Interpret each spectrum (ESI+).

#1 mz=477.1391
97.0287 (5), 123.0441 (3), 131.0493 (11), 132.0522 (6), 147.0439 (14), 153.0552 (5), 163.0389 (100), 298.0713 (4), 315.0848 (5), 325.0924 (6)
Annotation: Ion formula C23H25O11+; adduct and structure open. Likely class: Cinnamic acids and derivatives. Confidence 1.00. Eluted at 252 s.
Fragment ions: 97.0287: C5H5O2+; 147.0439: C9H7O2+; 153.0552: C8H9O3+; 163.0389: C9H7O3+; 325.0924: C15H17O8+ loss of C8H8O3

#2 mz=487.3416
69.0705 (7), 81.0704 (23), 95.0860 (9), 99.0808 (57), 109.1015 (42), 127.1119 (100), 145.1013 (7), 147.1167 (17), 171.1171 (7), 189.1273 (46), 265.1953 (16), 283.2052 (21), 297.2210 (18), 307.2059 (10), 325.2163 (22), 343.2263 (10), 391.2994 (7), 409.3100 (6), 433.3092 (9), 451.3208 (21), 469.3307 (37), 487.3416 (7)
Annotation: Ion formula C30H47O5+; adduct and structure open. Confidence 1.00. Eluted at 410 s.
Fragment ions: 69.0705: C5H9+; 81.0704: C6H9+; 95.0860: C7H11+; 99.0808: C6H11O+; 109.1015: C8H13+; 127.1119: C8H15O+; 145.1013: C11H13+; 147.1167: C11H15+; 171.1171: C13H15+; 189.1273: C13H17O+; 265.1953: C20H25+; 283.2052: C20H27O+; 297.2210: C21H29O+ loss of C9H18O4; 325.2163: C22H29O2+ loss of C8H18O3; 343.2263: C22H31O3+ loss of C8H16O2; 391.2994: C28H39O+ loss of C2H8O4; 409.3100: C28H41O2+ loss of C2H6O3; 433.3092: C30H41O2+ loss of 3 H2O; 451.3208: C30H43O3+ loss of 2 H2O; 469.3307: C30H45O4+ loss of H2O; 487.3416: C30H47O5+ precursor

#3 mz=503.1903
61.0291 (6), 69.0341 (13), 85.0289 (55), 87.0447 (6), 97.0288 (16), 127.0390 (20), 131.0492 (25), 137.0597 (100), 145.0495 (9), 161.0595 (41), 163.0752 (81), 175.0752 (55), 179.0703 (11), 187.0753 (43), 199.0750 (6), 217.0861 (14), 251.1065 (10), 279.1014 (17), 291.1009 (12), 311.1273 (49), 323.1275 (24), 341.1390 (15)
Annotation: Ion formula C26H31O10+; adduct and structure open. Confidence 0.99. Eluted at 245 s.
Fragment ions: 61.0291: C2H5O2+; 69.0341: C4H5O+; 85.0289: C4H5O2+; 87.0447: C4H7O2+; 97.0288: C5H5O2+; 127.0390: C6H7O3+; 137.0597: C8H9O2+; 145.0495: C6H9O4+; 161.0595: C10H9O2+; 163.0752: C10H11O2+; 175.0752: C11H11O2+; 179.0703: C10H11O3+; 187.0753: C12H11O2+; 199.0750: C13H11O2+; 217.0861: C13H13O3+; 251.1065: C17H15O2+; 279.1014: C18H15O3+; 291.1009: C19H15O3+; 311.1273: C19H19O4+ loss of C7H12O6; 323.1275: C20H19O4+ loss of C6H12O6; 341.1390: C20H21O5+ loss of C6H10O5

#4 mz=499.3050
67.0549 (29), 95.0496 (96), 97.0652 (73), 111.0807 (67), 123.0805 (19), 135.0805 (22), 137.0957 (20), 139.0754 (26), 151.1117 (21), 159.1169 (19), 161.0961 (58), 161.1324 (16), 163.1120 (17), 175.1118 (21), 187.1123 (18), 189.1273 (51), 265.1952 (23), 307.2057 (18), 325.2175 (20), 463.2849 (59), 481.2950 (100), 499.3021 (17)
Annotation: Ion formula C30H43O6+; adduct and structure open. Likely class: Steroids and steroid derivatives. Confidence 1.00. Eluted at 366 s.
Fragment ions: 67.0549: C5H7+; 95.0496: C6H7O+; 97.0652: C6H9O+; 111.0807: C7H11O+; 123.0805: C8H11O+; 135.0805: C9H11O+; 137.0957: C9H13O+; 139.0754: C8H11O2+; 151.1117: C10H15O+; 159.1169: C12H15+; 161.0961: C11H13O+; 161.1324: C12H17+; 163.1120: C11H15O+; 175.1118: C12H15O+; 187.1123: C13H15O+; 189.1273: C13H17O+; 265.1952: C20H25+; 307.2057: C22H27O+ loss of C8H16O5; 325.2175: C22H29O2+ loss of C8H14O4; 463.2849: C30H39O4+ loss of 2 H2O; 481.2950: C30H41O5+ loss of H2O; 499.3021: C30H43O6+ precursor

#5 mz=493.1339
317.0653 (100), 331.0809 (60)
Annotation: Ion formula C23H25O12+; adduct and structure open. Likely class: Flavonoids. Confidence 1.00. Eluted at 301 s.
Fragment ions: 317.0653: C16H13O7+ loss of C7H12O5; 331.0809: C17H15O7+ loss of C6H10O5

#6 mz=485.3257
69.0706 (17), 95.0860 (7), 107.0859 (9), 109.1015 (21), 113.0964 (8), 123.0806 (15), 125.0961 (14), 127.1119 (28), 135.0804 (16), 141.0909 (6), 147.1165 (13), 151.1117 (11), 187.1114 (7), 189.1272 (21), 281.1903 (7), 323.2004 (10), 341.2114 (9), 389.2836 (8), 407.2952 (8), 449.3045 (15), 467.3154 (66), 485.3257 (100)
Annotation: Ion formula C30H45O5+; adduct and structure open. Likely class: Steroids and steroid derivatives. Confidence 1.00. Eluted at 366 s.
Fragment ions: 69.0706: C5H9+; 95.0860: C7H11+; 107.0859: C8H11+; 109.1015: C8H13+; 113.0964: C7H13O+; 123.0806: C8H11O+; 125.0961: C8H13O+; 127.1119: C8H15O+; 135.0804: C9H11O+; 141.0909: C8H13O2+; 147.1165: C11H15+; 151.1117: C10H15O+; 187.1114: C13H15O+; 189.1272: C13H17O+; 281.1903: C20H25O+; 323.2004: C22H27O2+ loss of C8H18O3; 341.2114: C22H29O3+ loss of C8H16O2; 389.2836: C28H37O+ loss of C2H8O4; 407.2952: C28H39O2+ loss of C2H6O3; 449.3045: C30H41O3+ loss of 2 H2O; 467.3154: C30H43O4+ loss of H2O; 485.3257: C30H45O5+ precursor

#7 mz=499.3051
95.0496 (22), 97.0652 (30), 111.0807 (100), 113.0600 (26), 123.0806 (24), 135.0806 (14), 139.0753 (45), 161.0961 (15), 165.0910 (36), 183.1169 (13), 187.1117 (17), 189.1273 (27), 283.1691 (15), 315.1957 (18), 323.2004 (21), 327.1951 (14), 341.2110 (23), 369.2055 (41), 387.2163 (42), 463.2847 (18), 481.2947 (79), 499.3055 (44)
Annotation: Ion formula C30H43O6+; adduct and structure open. Confidence 1.00. Eluted at 321 s.
Fragment ions: 95.0496: C6H7O+; 97.0652: C6H9O+; 111.0807: C7H11O+; 113.0600: C6H9O2+; 123.0806: C8H11O+; 135.0806: C9H11O+; 139.0753: C8H11O2+; 161.0961: C11H13O+; 165.0910: C10H13O2+; 183.1169: C14H15+; 187.1117: C13H15O+; 189.1273: C13H17O+; 283.1691: C19H23O2+; 315.1957: C20H27O3+ loss of C10H16O3; 323.2004: C22H27O2+ loss of C8H16O4; 327.1951: C21H27O3+ loss of C9H16O3; 341.2110: C22H29O3+ loss of C8H14O3; 369.2055: C23H29O4+ loss of C7H14O2; 387.2163: C23H31O5+ loss of C7H12O; 463.2847: C30H39O4+ loss of 2 H2O; 481.2947: C30H41O5+ loss of H2O; 499.3055: C30H43O6+ precursor

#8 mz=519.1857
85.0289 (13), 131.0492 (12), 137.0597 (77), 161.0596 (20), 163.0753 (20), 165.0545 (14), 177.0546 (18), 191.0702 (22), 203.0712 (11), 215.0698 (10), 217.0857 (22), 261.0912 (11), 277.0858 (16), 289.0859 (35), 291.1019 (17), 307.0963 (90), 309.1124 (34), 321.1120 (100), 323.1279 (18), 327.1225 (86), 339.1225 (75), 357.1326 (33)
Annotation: Ion formula C26H31O11+; adduct and structure open. Confidence 0.98. Eluted at 307 s.
Fragment ions: 85.0289: C4H5O2+; 137.0597: C8H9O2+; 161.0596: C10H9O2+; 163.0753: C10H11O2+; 165.0545: C9H9O3+; 177.0546: C10H9O3+; 191.0702: C11H11O3+; 203.0712: C12H11O3+; 215.0698: C13H11O3+; 217.0857: C13H13O3+; 261.0912: C18H13O2+; 277.0858: C18H13O3+; 291.1019: C19H15O3+; 307.0963: C19H15O4+; 309.1124: C19H17O4+; 321.1120: C20H17O4+ loss of C6H14O7; 323.1279: C20H19O4+ loss of C6H12O7; 327.1225: C19H19O5+ loss of C7H12O6; 339.1225: C20H19O5+ loss of C6H12O6; 357.1326: C20H21O6+ loss of C6H10O5

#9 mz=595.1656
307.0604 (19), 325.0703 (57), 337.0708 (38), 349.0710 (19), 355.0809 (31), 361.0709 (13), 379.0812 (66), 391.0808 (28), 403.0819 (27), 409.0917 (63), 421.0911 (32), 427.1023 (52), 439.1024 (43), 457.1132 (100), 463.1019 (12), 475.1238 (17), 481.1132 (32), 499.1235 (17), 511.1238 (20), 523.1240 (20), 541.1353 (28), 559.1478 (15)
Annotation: [M+H]+, C27H30O15, O=c1cc(-c2ccc(O)cc2)oc2c(C3OC(CO)C(O)C(O)C3O)c(O)c(C3OC(CO)C(O)C(O)C3O)c(O)c12, Vicenin 2 [level 2]. Eluted at 228 s.
Fragment ions: 307.0604: C18H11O5+; 325.0703: C18H13O6+; 337.0708: C19H13O6+; 355.0809: C19H15O7+; 427.1023: C22H19O9+ loss of C5H12O6; 457.1132: C23H21O10+ loss of C4H10O5; 463.1019: C25H19O9+ loss of C2H12O6; 481.1132: C25H21O10+ loss of C2H10O5; 499.1235: C25H23O11+ loss of C2H8O4; 511.1238: C26H23O11+ loss of CH8O4; 523.1240: C27H23O11+ loss of H8O4; 541.1353: C27H25O12+ loss of 3 H2O; 559.1478: C27H27O13+ loss of 2 H2O

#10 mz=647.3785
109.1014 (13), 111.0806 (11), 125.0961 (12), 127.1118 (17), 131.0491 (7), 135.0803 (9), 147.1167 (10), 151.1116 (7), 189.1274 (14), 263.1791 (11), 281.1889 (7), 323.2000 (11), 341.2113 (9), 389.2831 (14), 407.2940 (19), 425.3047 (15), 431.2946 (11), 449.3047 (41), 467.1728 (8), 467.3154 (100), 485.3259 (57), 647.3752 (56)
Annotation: Ion formula C36H55O10+; adduct and structure open. Confidence 0.98. Eluted at 330 s.
Fragment ions: 109.1014: C8H13+; 111.0806: C7H11O+; 125.0961: C8H13O+; 127.1118: C8H15O+; 135.0803: C9H11O+; 147.1167: C11H15+; 151.1116: C10H15O+; 189.1274: C13H17O+; 263.1791: C20H23+; 323.2000: C22H27O2+; 341.2113: C22H29O3+; 389.2831: C28H37O+; 407.2940: C28H39O2+; 425.3047: C28H41O3+; 449.3047: C30H41O3+ loss of C6H14O7; 467.3154: C30H43O4+ loss of C6H12O6; 485.3259: C30H45O5+ loss of C6H10O5; 647.3752: C36H55O10+ precursor

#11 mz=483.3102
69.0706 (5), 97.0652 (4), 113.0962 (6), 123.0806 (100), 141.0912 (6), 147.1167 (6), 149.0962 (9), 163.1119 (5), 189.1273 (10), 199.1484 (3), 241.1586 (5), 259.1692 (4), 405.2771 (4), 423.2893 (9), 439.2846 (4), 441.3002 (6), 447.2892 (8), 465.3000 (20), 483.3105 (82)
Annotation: Ion formula C30H43O5+; adduct and structure open. Confidence 1.00. Eluted at 378 s.
Chance of each structure for C30H46O7 [M+H-2H2O]+: Cucurbitacin R, CC(C)(O)CCC(=O)C(C)(O)C1C(O)CC2(C)C3CC=C4C(CC(O)C(=O)C4(C)C)C3(C)C(=O)CC12C (0.19); not listed (0.81)
Fragment ions: 69.0706: C5H9+; 113.0962: C7H13O+; 123.0806: C8H11O+; 141.0912: C8H13O2+; 147.1167: C11H15+; 149.0962: C10H13O+; 163.1119: C11H15O+; 189.1273: C13H17O+; 241.1586: C17H21O+; 423.2893: C28H39O3+ loss of C2H4O2; 439.2846: C28H39O4+ loss of C2H4O; 441.3002: C28H41O4+ loss of C2H2O; 447.2892: C30H39O3+ loss of 2 H2O; 465.3000: C30H41O4+ loss of H2O; 483.3105: C30H43O5+ precursor

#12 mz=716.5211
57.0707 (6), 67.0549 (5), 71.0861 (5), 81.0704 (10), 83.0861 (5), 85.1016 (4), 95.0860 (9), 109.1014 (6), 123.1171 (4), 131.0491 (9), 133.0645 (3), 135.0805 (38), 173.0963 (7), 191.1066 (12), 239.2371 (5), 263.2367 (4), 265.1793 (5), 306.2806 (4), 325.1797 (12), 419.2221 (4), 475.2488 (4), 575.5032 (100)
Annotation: PE 34:2, C39H74NO8P, [M+H]+; phosphatidylethanolamine by its class-specific fragments. Eluted at 467 s.
Fragment ions: 57.0707: C4H9+; 67.0549: C5H7+; 71.0861: C5H11+; 81.0704: C6H9+; 83.0861: C6H11+; 85.1016: C6H13+; 95.0860: C7H11+; 109.1014: C8H13+; 123.1171: C9H15+; 135.0805: C9H11O+; 173.0963: C12H13O+; 191.1066: C12H15O2+; 239.2371: C16H31O+; 265.1793: C16H25O3+; 575.5032: C37H67O4+ loss of C2H8NO4P

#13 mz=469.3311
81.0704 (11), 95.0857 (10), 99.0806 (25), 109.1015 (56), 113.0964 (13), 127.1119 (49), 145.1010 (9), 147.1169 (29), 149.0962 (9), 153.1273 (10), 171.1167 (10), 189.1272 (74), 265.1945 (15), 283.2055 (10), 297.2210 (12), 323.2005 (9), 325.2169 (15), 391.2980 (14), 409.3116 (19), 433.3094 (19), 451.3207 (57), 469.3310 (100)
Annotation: Ion formula C30H45O4+; adduct and structure open. Confidence 1.00. Eluted at 422 s.
Fragment ions: 81.0704: C6H9+; 95.0857: C7H11+; 99.0806: C6H11O+; 109.1015: C8H13+; 113.0964: C7H13O+; 127.1119: C8H15O+; 145.1010: C11H13+; 147.1169: C11H15+; 149.0962: C10H13O+; 153.1273: C10H17O+; 171.1167: C13H15+; 189.1272: C13H17O+; 265.1945: C20H25+; 283.2055: C20H27O+ loss of C10H18O3; 297.2210: C21H29O+ loss of C9H16O3; 323.2005: C22H27O2+ loss of C8H18O2; 325.2169: C22H29O2+ loss of C8H16O2; 409.3116: C28H41O2+ loss of C2H4O2; 433.3094: C30H41O2+ loss of 2 H2O; 451.3207: C30H43O3+ loss of H2O; 469.3310: C30H45O4+ precursor

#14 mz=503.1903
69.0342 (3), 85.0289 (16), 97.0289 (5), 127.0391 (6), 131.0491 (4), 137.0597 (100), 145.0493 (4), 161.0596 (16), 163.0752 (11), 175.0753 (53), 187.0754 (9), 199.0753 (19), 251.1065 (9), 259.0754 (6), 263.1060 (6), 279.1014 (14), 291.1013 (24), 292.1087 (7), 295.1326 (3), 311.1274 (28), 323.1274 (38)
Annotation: Ion formula C26H31O10+; adduct and structure open. Confidence 1.00. Eluted at 282 s.
Fragment ions: 85.0289: C4H5O2+; 97.0289: C5H5O2+; 127.0391: C6H7O3+; 137.0597: C8H9O2+; 161.0596: C10H9O2+; 163.0752: C10H11O2+; 175.0753: C11H11O2+; 187.0754: C12H11O2+; 199.0753: C13H11O2+; 251.1065: C17H15O2+; 259.0754: C18H11O2+; 263.1060: C18H15O2+; 279.1014: C18H15O3+; 291.1013: C19H15O3+; 311.1274: C19H19O4+ loss of C7H12O6; 323.1274: C20H19O4+ loss of C6H12O6

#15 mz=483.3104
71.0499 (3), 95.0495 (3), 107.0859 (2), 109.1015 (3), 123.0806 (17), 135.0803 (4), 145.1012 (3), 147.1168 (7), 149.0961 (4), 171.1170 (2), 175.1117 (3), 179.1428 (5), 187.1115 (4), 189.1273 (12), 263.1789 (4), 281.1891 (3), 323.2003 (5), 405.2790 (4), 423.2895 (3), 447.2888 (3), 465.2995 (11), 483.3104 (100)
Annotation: Ion formula C30H43O5+; adduct and structure open. May be an in-source fragment. Confidence 1.00. Eluted at 331 s.
Fragment ions: 71.0499: C4H7O+; 95.0495: C6H7O+; 107.0859: C8H11+; 109.1015: C8H13+; 123.0806: C8H11O+; 135.0803: C9H11O+; 145.1012: C11H13+; 147.1168: C11H15+; 149.0961: C10H13O+; 171.1170: C13H15+; 175.1117: C12H15O+; 179.1428: C12H19O+; 187.1115: C13H15O+; 189.1273: C13H17O+; 263.1789: C20H23+; 281.1891: C20H25O+; 323.2003: C22H27O2+ loss of C8H16O3; 405.2790: C28H37O2+ loss of C2H6O3; 423.2895: C28H39O3+ loss of C2H4O2; 447.2888: C30H39O3+ loss of 2 H2O; 465.2995: C30H41O4+ loss of H2O; 483.3104: C30H43O5+ precursor

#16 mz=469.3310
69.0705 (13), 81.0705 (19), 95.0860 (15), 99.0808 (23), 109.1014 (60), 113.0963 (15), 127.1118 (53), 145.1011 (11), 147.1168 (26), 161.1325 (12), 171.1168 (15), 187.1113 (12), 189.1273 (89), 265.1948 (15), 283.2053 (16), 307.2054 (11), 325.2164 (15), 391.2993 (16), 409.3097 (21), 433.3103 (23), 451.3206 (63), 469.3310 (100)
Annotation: Ion formula C30H45O4+; adduct and structure open. Confidence 1.00. Eluted at 371 s.
Fragment ions: 69.0705: C5H9+; 81.0705: C6H9+; 95.0860: C7H11+; 99.0808: C6H11O+; 109.1014: C8H13+; 113.0963: C7H13O+; 127.1118: C8H15O+; 145.1011: C11H13+; 147.1168: C11H15+; 161.1325: C12H17+; 171.1168: C13H15+; 187.1113: C13H15O+; 189.1273: C13H17O+; 265.1948: C20H25+; 283.2053: C20H27O+ loss of C10H18O3; 307.2054: C22H27O+ loss of C8H18O3; 325.2164: C22H29O2+ loss of C8H16O2; 391.2993: C28H39O+ loss of C2H6O3; 409.3097: C28H41O2+ loss of C2H4O2; 433.3103: C30H41O2+ loss of 2 H2O; 451.3206: C30H43O3+ loss of H2O; 469.3310: C30H45O4+ precursor

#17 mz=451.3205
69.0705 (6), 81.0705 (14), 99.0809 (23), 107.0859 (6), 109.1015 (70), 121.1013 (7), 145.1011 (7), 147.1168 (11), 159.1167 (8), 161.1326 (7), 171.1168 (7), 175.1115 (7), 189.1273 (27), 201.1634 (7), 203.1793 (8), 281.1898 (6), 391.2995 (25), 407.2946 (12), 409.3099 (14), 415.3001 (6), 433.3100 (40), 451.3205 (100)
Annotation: Ion formula C30H43O3+; adduct and structure open. Confidence 0.99. Eluted at 410 s.
Fragment ions: 69.0705: C5H9+; 81.0705: C6H9+; 99.0809: C6H11O+; 107.0859: C8H11+; 109.1015: C8H13+; 121.1013: C9H13+; 145.1011: C11H13+; 147.1168: C11H15+; 159.1167: C12H15+; 161.1326: C12H17+; 171.1168: C13H15+; 175.1115: C12H15O+; 189.1273: C13H17O+; 201.1634: C15H21+; 203.1793: C15H23+; 281.1898: C20H25O+ loss of C10H18O2; 391.2995: C28H39O+ loss of C2H4O2; 407.2946: C28H39O2+ loss of C2H4O; 409.3099: C28H41O2+ loss of C2H2O; 415.3001: C30H39O+ loss of 2 H2O; 433.3100: C30H41O2+ loss of H2O; 451.3205: C30H43O3+ precursor

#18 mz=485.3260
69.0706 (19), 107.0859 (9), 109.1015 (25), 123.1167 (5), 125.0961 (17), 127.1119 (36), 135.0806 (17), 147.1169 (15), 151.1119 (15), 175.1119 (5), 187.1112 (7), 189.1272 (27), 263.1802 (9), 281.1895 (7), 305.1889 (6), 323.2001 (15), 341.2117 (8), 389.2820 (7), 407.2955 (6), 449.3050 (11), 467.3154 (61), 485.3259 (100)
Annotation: Ion formula C30H45O5+; adduct and structure open. Likely class: Steroids and steroid derivatives. Confidence 1.00. Eluted at 403 s.
Fragment ions: 69.0706: C5H9+; 107.0859: C8H11+; 109.1015: C8H13+; 123.1167: C9H15+; 125.0961: C8H13O+; 127.1119: C8H15O+; 135.0806: C9H11O+; 147.1169: C11H15+; 151.1119: C10H15O+; 175.1119: C12H15O+; 187.1112: C13H15O+; 189.1272: C13H17O+; 263.1802: C20H23+; 281.1895: C20H25O+; 323.2001: C22H27O2+ loss of C8H18O3; 341.2117: C22H29O3+ loss of C8H16O2; 407.2955: C28H39O2+ loss of C2H6O3; 449.3050: C30H41O3+ loss of 2 H2O; 467.3154: C30H43O4+ loss of H2O; 485.3259: C30H45O5+ precursor

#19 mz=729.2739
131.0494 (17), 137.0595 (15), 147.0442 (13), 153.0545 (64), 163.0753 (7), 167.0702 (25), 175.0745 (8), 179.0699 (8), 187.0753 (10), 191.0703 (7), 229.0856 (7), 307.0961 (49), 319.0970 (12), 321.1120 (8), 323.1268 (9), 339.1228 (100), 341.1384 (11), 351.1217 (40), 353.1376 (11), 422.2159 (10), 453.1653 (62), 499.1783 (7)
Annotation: Ion formula C37H45O15+; adduct and structure open. Confidence 0.92. Eluted at 290 s.
Fragment ions: 137.0595: C8H9O2+; 147.0442: C9H7O2+; 153.0545: C8H9O3+; 163.0753: C10H11O2+; 167.0702: C9H11O3+; 179.0699: C10H11O3+; 187.0753: C12H11O2+; 191.0703: C11H11O3+; 229.0856: C14H13O3+; 307.0961: C19H15O4+; 319.0970: C20H15O4+; 321.1120: C20H17O4+; 323.1268: C20H19O4+; 339.1228: C20H19O5+; 341.1384: C20H21O5+; 351.1217: C21H19O5+; 353.1376: C21H21O5+

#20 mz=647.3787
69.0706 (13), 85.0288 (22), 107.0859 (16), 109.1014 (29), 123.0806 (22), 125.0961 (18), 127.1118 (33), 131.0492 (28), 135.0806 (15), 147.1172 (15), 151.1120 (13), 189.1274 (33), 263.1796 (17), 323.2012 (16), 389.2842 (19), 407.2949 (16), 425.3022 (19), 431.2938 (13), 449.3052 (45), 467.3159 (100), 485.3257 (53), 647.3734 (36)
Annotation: Ion formula C36H55O10+; adduct and structure open. Confidence 0.98. Eluted at 390 s.
Fragment ions: 69.0706: C5H9+; 85.0288: C4H5O2+; 107.0859: C8H11+; 109.1014: C8H13+; 123.0806: C8H11O+; 125.0961: C8H13O+; 127.1118: C8H15O+; 135.0806: C9H11O+; 147.1172: C11H15+; 151.1120: C10H15O+; 189.1274: C13H17O+; 263.1796: C20H23+; 323.2012: C22H27O2+; 389.2842: C28H37O+; 407.2949: C28H39O2+; 449.3052: C30H41O3+ loss of C6H14O7; 467.3159: C30H43O4+ loss of C6H12O6; 485.3257: C30H45O5+ loss of C6H10O5; 647.3734: C36H55O10+ precursor

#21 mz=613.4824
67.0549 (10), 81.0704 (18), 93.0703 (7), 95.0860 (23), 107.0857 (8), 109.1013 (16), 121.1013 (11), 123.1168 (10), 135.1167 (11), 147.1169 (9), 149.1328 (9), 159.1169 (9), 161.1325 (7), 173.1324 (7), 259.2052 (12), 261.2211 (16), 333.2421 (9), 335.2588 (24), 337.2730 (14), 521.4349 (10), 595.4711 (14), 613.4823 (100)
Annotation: Likely formula C39H64O5 ([M+H]+, ion C39H65O5+). Likely class: Glycerolipids. Confidence 0.98. Eluted at 460 s.
Fragment ions: 67.0549: C5H7+; 81.0704: C6H9+; 93.0703: C7H9+; 95.0860: C7H11+; 107.0857: C8H11+; 109.1013: C8H13+; 121.1013: C9H13+; 123.1168: C9H15+; 135.1167: C10H15+; 147.1169: C11H15+; 149.1328: C11H17+; 159.1169: C12H15+; 161.1325: C12H17+; 173.1324: C13H17+; 259.2052: C18H27O+; 261.2211: C18H29O+; 333.2421: C21H33O3+; 335.2588: C21H35O3+; 337.2730: C21H37O3+; 521.4349: C36H57O2+ loss of C3H8O3; 595.4711: C39H63O4+ loss of H2O; 613.4823: C39H65O5+ precursor

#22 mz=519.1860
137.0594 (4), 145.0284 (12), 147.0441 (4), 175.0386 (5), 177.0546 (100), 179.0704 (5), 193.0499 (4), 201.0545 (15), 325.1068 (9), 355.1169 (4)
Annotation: Ion formula C26H31O11+; adduct and structure open. Confidence 0.97. Eluted at 417 s.
Fragment ions: 145.0284: C9H5O2+; 175.0386: C10H7O3+; 177.0546: C10H9O3+; 179.0704: C10H11O3+; 201.0545: C12H9O3+; 325.1068: C19H17O5+ loss of C7H14O6; 355.1169: C20H19O6+ loss of C6H12O5

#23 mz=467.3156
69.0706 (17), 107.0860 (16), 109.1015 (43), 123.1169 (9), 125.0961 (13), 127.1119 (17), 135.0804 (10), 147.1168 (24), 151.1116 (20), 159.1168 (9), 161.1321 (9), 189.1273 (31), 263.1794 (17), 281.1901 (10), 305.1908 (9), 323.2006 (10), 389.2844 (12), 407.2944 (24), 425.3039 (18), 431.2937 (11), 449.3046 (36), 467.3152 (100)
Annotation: Ion formula C30H43O4+; adduct and structure open. Likely class: Steroids and steroid derivatives. Confidence 0.99. Eluted at 331 s.
Fragment ions: 69.0706: C5H9+; 107.0860: C8H11+; 109.1015: C8H13+; 123.1169: C9H15+; 125.0961: C8H13O+; 127.1119: C8H15O+; 135.0804: C9H11O+; 147.1168: C11H15+; 151.1116: C10H15O+; 159.1168: C12H15+; 161.1321: C12H17+; 189.1273: C13H17O+; 263.1794: C20H23+; 281.1901: C20H25O+ loss of C10H18O3; 305.1908: C22H25O+ loss of C8H18O3; 323.2006: C22H27O2+ loss of C8H16O2; 389.2844: C28H37O+ loss of C2H6O3; 407.2944: C28H39O2+ loss of C2H4O2; 425.3039: C28H41O3+ loss of C2H2O; 431.2937: C30H39O2+ loss of 2 H2O; 449.3046: C30H41O3+ loss of H2O; 467.3152: C30H43O4+ precursor

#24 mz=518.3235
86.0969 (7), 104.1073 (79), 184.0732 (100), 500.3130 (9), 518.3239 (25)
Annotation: [M+H]+ of LPC 18:3, C26H48NO7P (rule-based lipid annotation). The chain is known only by its carbons and double bonds. Eluted at 455 s.
Fragment ions: 86.0969: C5H12N+; 104.1073: C5H14NO+; 184.0732: C5H15NO4P+; 500.3130: C26H47NO6P+ loss of H2O; 518.3239: C26H49NO7P+ precursor

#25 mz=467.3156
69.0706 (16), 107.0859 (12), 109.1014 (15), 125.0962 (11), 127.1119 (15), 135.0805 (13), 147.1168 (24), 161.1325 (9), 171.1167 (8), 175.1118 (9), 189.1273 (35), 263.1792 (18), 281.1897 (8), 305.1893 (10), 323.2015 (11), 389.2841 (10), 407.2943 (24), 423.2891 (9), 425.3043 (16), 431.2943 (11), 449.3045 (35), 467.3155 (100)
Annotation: Ion formula C30H43O4+; adduct and structure open. Confidence 0.99. Eluted at 352 s.
Fragment ions: 69.0706: C5H9+; 107.0859: C8H11+; 109.1014: C8H13+; 125.0962: C8H13O+; 127.1119: C8H15O+; 135.0805: C9H11O+; 147.1168: C11H15+; 161.1325: C12H17+; 171.1167: C13H15+; 175.1118: C12H15O+; 189.1273: C13H17O+; 263.1792: C20H23+; 281.1897: C20H25O+ loss of C10H18O3; 305.1893: C22H25O+ loss of C8H18O3; 323.2015: C22H27O2+ loss of C8H16O2; 389.2841: C28H37O+ loss of C2H6O3; 407.2943: C28H39O2+ loss of C2H4O2; 423.2891: C28H39O3+ loss of C2H4O; 425.3043: C28H41O3+ loss of C2H2O; 431.2943: C30H39O2+ loss of 2 H2O; 449.3045: C30H41O3+ loss of H2O; 467.3155: C30H43O4+ precursor

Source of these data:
Organism: Veronicastrum virginicum
Instrument: Orbitrap Fusion
Material: flower
Setting: botanical garden, adult live plants
Dataset: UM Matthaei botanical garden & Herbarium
